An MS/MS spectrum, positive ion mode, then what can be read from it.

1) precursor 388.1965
- pic 81.0700 / 91 "C6H9+"
- pic 85.0286 / 486 "C4H5O2+"
- pic 93.0700 / 113 "C7H9+"
- pic 95.0492 / 60 "C6H7O+"
- pic 95.0855 / 93 "C7H11+"
- pic 99.0441 / 157 "C5H7O2+"
- pic 107.0855 / 115 "C8H11+"
- pic 109.1011 / 61 "C8H13+"
- pic 111.0442 / 90 "C6H7O2+"
- pic 111.0805 / 79 "C7H11O+"
- pic 119.0854 / 69 "C9H11+"
- pic 121.1016 / 73 "C9H13+"
- pic 128.0709 / 68 "C6H10NO2+"
- pic 129.0547 / 67
- pic 133.1013 / 66 "C10H13+"
- pic 135.0809 / 70 "C9H11O+"
- pic 135.1171 / 65 "C10H15+"
- pic 153.0912 / 201 "C9H13O2+"
- pic 155.0705 / 107 "C8H11O3+"
- pic 173.0808 / 85 "C8H13O4+"
- pic 180.1748 / 87 "C12H22N+"
- pic 207.1371 / 60
- pic 208.1698 / 627 "C13H22NO+"
- pic 226.1803 / 999 "C13H24NO2+"
- pic 293.1391 / 66 "C16H21O5+ (C2H9NO3 lost)"
- pic 296.1859 / 62 "C16H26NO4+ (C2H4O4 lost)"
- pic 339.1449 / 75 "C17H23O7+ (CH7NO lost)"
- pic 345.1547 / 236 "C16H25O8+ (C2H5N lost)"
Call: Tentative composition C18H30NO8+. Confidence 0.75. Eluted at 7.7 min.

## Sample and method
Source given for the study: environmental samples
Acquired on: Q Exactive
Study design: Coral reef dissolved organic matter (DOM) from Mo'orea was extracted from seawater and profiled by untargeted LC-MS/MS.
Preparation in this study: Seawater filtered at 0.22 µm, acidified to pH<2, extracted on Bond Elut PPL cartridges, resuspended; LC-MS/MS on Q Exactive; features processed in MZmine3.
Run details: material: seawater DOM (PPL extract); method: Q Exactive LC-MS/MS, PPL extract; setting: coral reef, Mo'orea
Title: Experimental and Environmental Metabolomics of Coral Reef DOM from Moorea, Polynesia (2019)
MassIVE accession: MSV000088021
